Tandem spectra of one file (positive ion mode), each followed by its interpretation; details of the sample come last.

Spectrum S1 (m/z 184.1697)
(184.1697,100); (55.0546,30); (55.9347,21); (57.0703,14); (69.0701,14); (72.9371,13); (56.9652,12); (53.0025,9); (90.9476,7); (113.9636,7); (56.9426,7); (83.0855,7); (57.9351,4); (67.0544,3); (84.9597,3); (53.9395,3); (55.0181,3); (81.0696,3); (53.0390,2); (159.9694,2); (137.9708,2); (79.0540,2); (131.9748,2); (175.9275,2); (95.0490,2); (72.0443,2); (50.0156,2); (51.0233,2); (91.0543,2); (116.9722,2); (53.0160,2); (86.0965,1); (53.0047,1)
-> Ion formula C11H22NO+; adduct and structure open. Retention time: 5.3 min.
Assigned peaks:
  51.0233 C4H3+ loss of C7H19NO
  53.0025 C3HO+ loss of C8H21N
  53.0390 C4H5+ loss of C7H17NO
  55.0181 C3H3O+ loss of C8H19N
  55.0546 C4H7+ loss of C7H15NO
  57.0703 C4H9+ loss of C7H13NO
  67.0544 C5H7+ loss of C6H15NO
  69.0701 C5H9+ loss of C6H13NO
  72.0443 C3H6NO+ loss of C8H16
  79.0540 C6H7+ loss of C5H15NO
  81.0696 C6H9+ loss of C5H13NO
  83.0855 C6H11+ loss of C5H11NO
  86.0965 C5H12N+ loss of C6H10O
  91.0543 C7H7+ loss of C4H15NO
  95.0490 C6H7O+ loss of C5H15N
  184.1697 C11H22NO+ (precursor)

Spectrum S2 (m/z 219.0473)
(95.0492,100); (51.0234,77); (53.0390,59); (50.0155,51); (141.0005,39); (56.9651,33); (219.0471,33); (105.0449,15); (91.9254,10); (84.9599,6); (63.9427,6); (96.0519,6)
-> Ion formula C12H11O2S+; adduct and structure open. Class: Benzene and substituted derivatives. Retention time: 5.5 min.
Assigned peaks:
  50.0155 C4H2+•
  51.0234 C4H3+ loss of C8H8O2S
  53.0390 C4H5+ loss of C8H6O2S
  95.0492 C6H7O+ loss of C6H4OS
  141.0005 C6H5O2S+ loss of C6H6
  219.0471 C12H11O2S+ (precursor)

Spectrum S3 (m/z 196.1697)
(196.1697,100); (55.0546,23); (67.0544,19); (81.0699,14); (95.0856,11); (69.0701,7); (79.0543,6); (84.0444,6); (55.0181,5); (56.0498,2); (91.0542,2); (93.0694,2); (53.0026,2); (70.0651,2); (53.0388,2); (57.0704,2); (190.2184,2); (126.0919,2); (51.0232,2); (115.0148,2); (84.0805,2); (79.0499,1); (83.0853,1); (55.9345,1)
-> C12H22NO+; most likely C12H21NO as [M+H]+. No structure assigned. Retention time: 5.5 min.
Chance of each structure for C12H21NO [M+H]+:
  5-[(E)-oct-1-enyl]pyrrolidin-2-one, CCCCCCC=CC1CCC(=O)N1: 0.16
  other: 0.84
Assigned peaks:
  51.0232 C4H3+ loss of C8H19NO
  53.0026 C3HO+ loss of C9H21N
  53.0388 C4H5+ loss of C8H17NO
  55.0181 C3H3O+ loss of C9H19N
  55.0546 C4H7+ loss of C8H15NO
  56.0498 C3H6N+ loss of C9H16O
  57.0704 C4H9+ loss of C8H13NO
  67.0544 C5H7+ loss of C7H15NO
  69.0701 C5H9+ loss of C7H13NO
  70.0651 C4H8N+ loss of C8H14O
  79.0543 C6H7+ loss of C6H15NO
  81.0699 C6H9+ loss of C6H13NO
  83.0853 C6H11+ loss of C6H11NO
  84.0444 C4H6NO+ loss of C8H16
  84.0805 C5H10N+ loss of C7H12O
  91.0542 C7H7+ loss of C5H15NO
  93.0694 C7H9+ loss of C5H13NO
  95.0856 C7H11+ loss of C5H11NO
  126.0919 C7H12NO+ loss of C5H10
  196.1697 C12H22NO+ (precursor)

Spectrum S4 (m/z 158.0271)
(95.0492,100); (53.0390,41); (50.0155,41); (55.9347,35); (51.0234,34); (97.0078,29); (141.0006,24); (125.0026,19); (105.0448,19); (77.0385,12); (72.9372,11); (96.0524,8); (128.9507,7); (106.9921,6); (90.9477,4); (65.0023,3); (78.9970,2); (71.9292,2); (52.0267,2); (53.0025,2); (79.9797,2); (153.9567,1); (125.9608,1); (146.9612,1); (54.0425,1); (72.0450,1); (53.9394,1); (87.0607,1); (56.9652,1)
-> Ion formula C6H8NO2S+; adduct and structure open. Class: Benzene and substituted derivatives. Retention time: 5.5 min.
Assigned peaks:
  50.0155 C4H2+•
  51.0234 C4H3+ loss of C2H5NO2S
  53.0390 C4H5+ loss of C2H3NO2S
  77.0385 C6H5+ loss of H3NO2S
  95.0492 C6H7O+ loss of HNOS
  141.0006 C6H5O2S+ loss of NH3

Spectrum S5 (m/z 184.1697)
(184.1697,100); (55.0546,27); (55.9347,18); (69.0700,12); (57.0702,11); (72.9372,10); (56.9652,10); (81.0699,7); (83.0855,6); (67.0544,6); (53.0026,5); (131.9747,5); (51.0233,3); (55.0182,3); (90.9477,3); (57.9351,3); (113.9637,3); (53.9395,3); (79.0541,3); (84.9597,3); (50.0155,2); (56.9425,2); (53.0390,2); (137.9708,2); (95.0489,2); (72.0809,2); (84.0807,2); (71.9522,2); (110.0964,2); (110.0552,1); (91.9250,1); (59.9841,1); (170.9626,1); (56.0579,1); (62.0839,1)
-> Ion formula C11H22NO+; adduct and structure open. Retention time: 5.7 min.
Assigned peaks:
  51.0233 C4H3+ loss of C7H19NO
  53.0026 C3HO+ loss of C8H21N
  53.0390 C4H5+ loss of C7H17NO
  55.0182 C3H3O+ loss of C8H19N
  55.0546 C4H7+ loss of C7H15NO
  57.0702 C4H9+ loss of C7H13NO
  67.0544 C5H7+ loss of C6H15NO
  69.0700 C5H9+ loss of C6H13NO
  72.0809 C4H10N+ loss of C7H12O
  79.0541 C6H7+ loss of C5H15NO
  81.0699 C6H9+ loss of C5H13NO
  83.0855 C6H11+ loss of C5H11NO
  84.0807 C5H10N+ loss of C6H12O
  95.0489 C6H7O+ loss of C5H15N
  110.0964 C7H12N+ loss of C4H10O
  184.1697 C11H22NO+ (precursor)

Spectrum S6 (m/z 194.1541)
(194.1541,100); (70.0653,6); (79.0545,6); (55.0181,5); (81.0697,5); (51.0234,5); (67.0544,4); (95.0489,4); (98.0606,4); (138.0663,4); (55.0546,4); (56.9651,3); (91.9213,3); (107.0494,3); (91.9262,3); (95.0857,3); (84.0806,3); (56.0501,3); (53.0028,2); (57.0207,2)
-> Ion formula C12H20NO+; adduct and structure open. Retention time: 5.7 min.
Assigned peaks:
  51.0234 C4H3+ loss of C8H17NO
  53.0028 C3HO+ loss of C9H19N
  55.0181 C3H3O+ loss of C9H17N
  55.0546 C4H7+ loss of C8H13NO
  56.0501 C3H6N+ loss of C9H14O
  67.0544 C5H7+ loss of C7H13NO
  70.0653 C4H8N+ loss of C8H12O
  79.0545 C6H7+ loss of C6H13NO
  81.0697 C6H9+ loss of C6H11NO
  84.0806 C5H10N+ loss of C7H10O
  95.0489 C6H7O+ loss of C6H13N
  95.0857 C7H11+ loss of C5H9NO
  98.0606 C5H8NO+ loss of C7H12
  107.0494 C7H7O+ loss of C5H13N
  194.1541 C12H20NO+ (precursor)

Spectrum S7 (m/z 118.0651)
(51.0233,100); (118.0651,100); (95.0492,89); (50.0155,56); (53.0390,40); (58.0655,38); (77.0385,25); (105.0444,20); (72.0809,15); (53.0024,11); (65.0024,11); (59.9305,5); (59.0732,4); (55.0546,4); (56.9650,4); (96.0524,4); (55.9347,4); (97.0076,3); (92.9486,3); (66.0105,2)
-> Ion formula C8H8N+; adduct and structure open. Retention time: 5.7 min.
Assigned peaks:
  50.0155 C4H2+•
  51.0233 C4H3+ loss of C4H5N
  53.0390 C4H5+ loss of C4H3N
  77.0385 C6H5+ loss of C2H3N
  118.0651 C8H8N+ (precursor)

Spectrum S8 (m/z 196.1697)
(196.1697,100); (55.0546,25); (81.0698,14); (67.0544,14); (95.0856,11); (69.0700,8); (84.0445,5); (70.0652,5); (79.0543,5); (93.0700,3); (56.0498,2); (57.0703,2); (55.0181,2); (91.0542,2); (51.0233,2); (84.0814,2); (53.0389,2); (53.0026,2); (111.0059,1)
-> C12H22NO+; most likely C12H21NO as [M+H]+. No structure assigned. Retention time: 5.9 min.
Chance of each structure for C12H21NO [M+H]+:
  5-[(E)-oct-1-enyl]pyrrolidin-2-one, CCCCCCC=CC1CCC(=O)N1: 0.17
  other: 0.83
Assigned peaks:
  51.0233 C4H3+ loss of C8H19NO
  53.0026 C3HO+ loss of C9H21N
  53.0389 C4H5+ loss of C8H17NO
  55.0181 C3H3O+ loss of C9H19N
  55.0546 C4H7+ loss of C8H15NO
  56.0498 C3H6N+ loss of C9H16O
  57.0703 C4H9+ loss of C8H13NO
  67.0544 C5H7+ loss of C7H15NO
  69.0700 C5H9+ loss of C7H13NO
  70.0652 C4H8N+ loss of C8H14O
  79.0543 C6H7+ loss of C6H15NO
  81.0698 C6H9+ loss of C6H13NO
  84.0445 C4H6NO+ loss of C8H16
  84.0814 C5H10N+ loss of C7H12O
  91.0542 C7H7+ loss of C5H15NO
  93.0700 C7H9+ loss of C5H13NO
  95.0856 C7H11+ loss of C5H11NO
  196.1697 C12H22NO+ (precursor)

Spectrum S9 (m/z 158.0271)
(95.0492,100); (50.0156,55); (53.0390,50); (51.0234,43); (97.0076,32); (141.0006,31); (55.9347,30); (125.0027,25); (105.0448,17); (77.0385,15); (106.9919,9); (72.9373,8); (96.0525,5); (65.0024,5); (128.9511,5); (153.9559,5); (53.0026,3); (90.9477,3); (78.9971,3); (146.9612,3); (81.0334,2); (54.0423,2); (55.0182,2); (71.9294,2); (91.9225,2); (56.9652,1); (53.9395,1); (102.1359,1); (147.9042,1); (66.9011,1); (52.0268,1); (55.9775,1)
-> Ion formula C6H8NO2S+; adduct and structure open. Retention time: 5.9 min.
Assigned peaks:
  50.0156 C4H2+•
  51.0234 C4H3+ loss of C2H5NO2S
  53.0390 C4H5+ loss of C2H3NO2S
  65.0024 C4HO+ loss of C2H7NOS
  77.0385 C6H5+ loss of H3NO2S
  95.0492 C6H7O+ loss of HNOS
  141.0006 C6H5O2S+ loss of NH3

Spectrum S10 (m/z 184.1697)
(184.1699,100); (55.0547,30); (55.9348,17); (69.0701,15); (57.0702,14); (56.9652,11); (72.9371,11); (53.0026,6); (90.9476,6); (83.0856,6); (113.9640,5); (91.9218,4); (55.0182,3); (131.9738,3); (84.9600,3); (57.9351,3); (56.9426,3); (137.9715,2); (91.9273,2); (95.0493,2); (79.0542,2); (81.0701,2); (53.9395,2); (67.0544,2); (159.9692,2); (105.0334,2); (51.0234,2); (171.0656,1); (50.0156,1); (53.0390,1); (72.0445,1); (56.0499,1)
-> Ion formula C11H22NO+; adduct and structure open. Retention time: 6.1 min.
Assigned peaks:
  51.0234 C4H3+ loss of C7H19NO
  53.0026 C3HO+ loss of C8H21N
  55.0182 C3H3O+ loss of C8H19N
  55.0547 C4H7+ loss of C7H15NO
  57.0702 C4H9+ loss of C7H13NO
  67.0544 C5H7+ loss of C6H15NO
  69.0701 C5H9+ loss of C6H13NO
  79.0542 C6H7+ loss of C5H15NO
  81.0701 C6H9+ loss of C5H13NO
  83.0856 C6H11+ loss of C5H11NO
  95.0493 C6H7O+ loss of C5H15N
  184.1699 C11H22NO+ (precursor)

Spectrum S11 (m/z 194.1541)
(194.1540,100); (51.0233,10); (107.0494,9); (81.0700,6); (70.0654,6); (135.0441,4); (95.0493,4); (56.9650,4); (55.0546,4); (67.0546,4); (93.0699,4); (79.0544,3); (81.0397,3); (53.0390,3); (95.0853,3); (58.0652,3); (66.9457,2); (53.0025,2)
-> Best ion formula, uncertain: C12H20NO+. Retention time: 6.1 min.
Assigned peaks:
  51.0233 C4H3+ loss of C8H17NO
  53.0025 C3HO+ loss of C9H19N
  53.0390 C4H5+ loss of C8H15NO
  55.0546 C4H7+ loss of C8H13NO
  58.0652 C3H8N+ loss of C9H12O
  67.0546 C5H7+ loss of C7H13NO
  70.0654 C4H8N+ loss of C8H12O
  79.0544 C6H7+ loss of C6H13NO
  81.0700 C6H9+ loss of C6H11NO
  93.0699 C7H9+ loss of C5H11NO
  95.0493 C6H7O+ loss of C6H13N
  95.0853 C7H11+ loss of C5H9NO
  107.0494 C7H7O+ loss of C5H13N
  194.1540 C12H20NO+ (precursor)

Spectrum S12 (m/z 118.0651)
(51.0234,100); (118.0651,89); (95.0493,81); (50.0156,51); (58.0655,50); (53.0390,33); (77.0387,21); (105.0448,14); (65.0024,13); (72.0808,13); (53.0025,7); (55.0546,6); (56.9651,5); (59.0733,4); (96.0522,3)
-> Ion formula C8H8N+; adduct and structure open. Retention time: 6.1 min.
Assigned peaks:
  50.0156 C4H2+•
  51.0234 C4H3+ loss of C4H5N
  53.0390 C4H5+ loss of C4H3N
  77.0387 C6H5+ loss of C2H3N
  118.0651 C8H8N+ (precursor)

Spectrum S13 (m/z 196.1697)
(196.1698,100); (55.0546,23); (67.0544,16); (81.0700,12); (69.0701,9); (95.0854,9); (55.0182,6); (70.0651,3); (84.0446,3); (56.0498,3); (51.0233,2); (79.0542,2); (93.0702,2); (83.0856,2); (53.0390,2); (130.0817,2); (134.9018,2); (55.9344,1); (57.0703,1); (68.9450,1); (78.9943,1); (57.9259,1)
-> C12H22NO+; most likely C12H21NO as [M+H]+. No structure assigned. Retention time: 6.3 min.
Chance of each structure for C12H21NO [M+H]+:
  5-[(E)-oct-1-enyl]pyrrolidin-2-one, CCCCCCC=CC1CCC(=O)N1: 0.16
  other: 0.84
Assigned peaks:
  51.0233 C4H3+ loss of C8H19NO
  53.0390 C4H5+ loss of C8H17NO
  55.0182 C3H3O+ loss of C9H19N
  55.0546 C4H7+ loss of C8H15NO
  56.0498 C3H6N+ loss of C9H16O
  57.0703 C4H9+ loss of C8H13NO
  67.0544 C5H7+ loss of C7H15NO
  69.0701 C5H9+ loss of C7H13NO
  70.0651 C4H8N+ loss of C8H14O
  79.0542 C6H7+ loss of C6H15NO
  81.0700 C6H9+ loss of C6H13NO
  83.0856 C6H11+ loss of C6H11NO
  84.0446 C4H6NO+ loss of C8H16
  93.0702 C7H9+ loss of C5H13NO
  95.0854 C7H11+ loss of C5H11NO
  196.1698 C12H22NO+ (precursor)

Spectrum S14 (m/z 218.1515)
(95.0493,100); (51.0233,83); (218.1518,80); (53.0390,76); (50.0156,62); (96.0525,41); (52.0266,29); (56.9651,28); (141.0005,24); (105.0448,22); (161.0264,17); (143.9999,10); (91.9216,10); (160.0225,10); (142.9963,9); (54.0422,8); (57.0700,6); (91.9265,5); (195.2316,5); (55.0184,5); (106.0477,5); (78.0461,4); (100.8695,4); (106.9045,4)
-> Ion formula C12H21NNaO+; adduct and structure open. This ion alone may not settle the call. Retention time: 6.4 min.
Assigned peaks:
  50.0156 C4H2+•
  51.0233 C4H3+ loss of C8H18NNaO
  53.0390 C4H5+ loss of C8H16NNaO
  55.0184 C3H3O+ loss of C9H18NNa
  57.0700 C4H9+ loss of C8H12NNaO
  95.0493 C6H7O+ loss of C6H14NNa
  218.1518 C12H21NNaO+ (precursor)

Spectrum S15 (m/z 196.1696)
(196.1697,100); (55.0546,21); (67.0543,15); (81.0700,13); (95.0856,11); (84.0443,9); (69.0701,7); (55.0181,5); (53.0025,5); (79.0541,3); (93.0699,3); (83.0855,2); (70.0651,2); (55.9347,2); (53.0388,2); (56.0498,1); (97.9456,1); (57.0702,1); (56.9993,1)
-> C12H22NO+; most likely C12H21NO as [M+H]+. No structure assigned. Retention time: 6.7 min.
Chance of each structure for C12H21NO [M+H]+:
  5-[(E)-oct-1-enyl]pyrrolidin-2-one, CCCCCCC=CC1CCC(=O)N1: 0.16
  other: 0.84
Assigned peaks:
  53.0025 C3HO+ loss of C9H21N
  53.0388 C4H5+ loss of C8H17NO
  55.0181 C3H3O+ loss of C9H19N
  55.0546 C4H7+ loss of C8H15NO
  56.0498 C3H6N+ loss of C9H16O
  57.0702 C4H9+ loss of C8H13NO
  67.0543 C5H7+ loss of C7H15NO
  69.0701 C5H9+ loss of C7H13NO
  70.0651 C4H8N+ loss of C8H14O
  79.0541 C6H7+ loss of C6H15NO
  81.0700 C6H9+ loss of C6H13NO
  83.0855 C6H11+ loss of C6H11NO
  84.0443 C4H6NO+ loss of C8H16
  93.0699 C7H9+ loss of C5H13NO
  95.0856 C7H11+ loss of C5H11NO
  196.1697 C12H22NO+ (precursor)

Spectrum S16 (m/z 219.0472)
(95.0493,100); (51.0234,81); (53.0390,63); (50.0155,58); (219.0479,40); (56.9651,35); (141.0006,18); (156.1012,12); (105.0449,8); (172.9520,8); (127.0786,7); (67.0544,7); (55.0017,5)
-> Best structure, with high confidence: Diphenylsulfone, O=S(=O)(c1ccccc1)c1ccccc1 (C12H10O2S, [M+H]+). Class: Benzene and substituted derivatives. Retention time: 6.7 min.
Chance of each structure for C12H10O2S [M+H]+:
  Diphenylsulfone, O=S(=O)(c1ccccc1)c1ccccc1: 0.92
  other: 0.08
Assigned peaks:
  50.0155 C4H2+•
  51.0234 C4H3+ loss of C8H8O2S
  53.0390 C4H5+ loss of C8H6O2S
  67.0544 C5H7+ loss of C7H4O2S
  95.0493 C6H7O+ loss of C6H4OS
  141.0006 C6H5O2S+ from *S(=O)(=O)c1ccccc1
  219.0479 C12H11O2S+ (precursor)

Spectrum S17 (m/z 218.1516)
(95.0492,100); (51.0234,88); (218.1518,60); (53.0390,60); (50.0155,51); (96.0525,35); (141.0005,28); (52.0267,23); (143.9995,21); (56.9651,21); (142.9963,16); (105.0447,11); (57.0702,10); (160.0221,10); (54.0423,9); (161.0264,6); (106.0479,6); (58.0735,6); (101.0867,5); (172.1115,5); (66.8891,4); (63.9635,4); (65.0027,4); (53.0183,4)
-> Ion formula C12H21NNaO+; adduct and structure open. This ion alone may not settle the call. Retention time: 6.8 min.
Assigned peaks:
  50.0155 C4H2+•
  51.0234 C4H3+ loss of C8H18NNaO
  53.0390 C4H5+ loss of C8H16NNaO
  57.0702 C4H9+ loss of C8H12NNaO
  95.0492 C6H7O+ loss of C6H14NNa
  218.1518 C12H21NNaO+ (precursor)

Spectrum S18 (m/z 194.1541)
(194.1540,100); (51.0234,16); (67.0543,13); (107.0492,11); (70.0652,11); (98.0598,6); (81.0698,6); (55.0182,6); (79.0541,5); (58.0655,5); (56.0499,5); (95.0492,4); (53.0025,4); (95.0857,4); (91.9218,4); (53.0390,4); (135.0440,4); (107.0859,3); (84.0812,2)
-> Best ion formula, uncertain: C12H20NO+. Retention time: 6.9 min.
Assigned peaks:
  51.0234 C4H3+ loss of C8H17NO
  53.0025 C3HO+ loss of C9H19N
  53.0390 C4H5+ loss of C8H15NO
  55.0182 C3H3O+ loss of C9H17N
  56.0499 C3H6N+ loss of C9H14O
  58.0655 C3H8N+ loss of C9H12O
  67.0543 C5H7+ loss of C7H13NO
  70.0652 C4H8N+ loss of C8H12O
  79.0541 C6H7+ loss of C6H13NO
  81.0698 C6H9+ loss of C6H11NO
  84.0812 C5H10N+ loss of C7H10O
  95.0492 C6H7O+ loss of C6H13N
  95.0857 C7H11+ loss of C5H9NO
  98.0598 C5H8NO+ loss of C7H12
  107.0492 C7H7O+ loss of C5H13N
  107.0859 C8H11+ loss of C4H9NO
  194.1540 C12H20NO+ (precursor)

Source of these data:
Source: Homo sapiens
Acquired on: Q Exactive
Study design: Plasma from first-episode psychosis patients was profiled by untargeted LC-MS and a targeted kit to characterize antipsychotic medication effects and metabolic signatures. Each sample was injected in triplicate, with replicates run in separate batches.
Clinical group: first episode psychosis
Material: plasma
Project: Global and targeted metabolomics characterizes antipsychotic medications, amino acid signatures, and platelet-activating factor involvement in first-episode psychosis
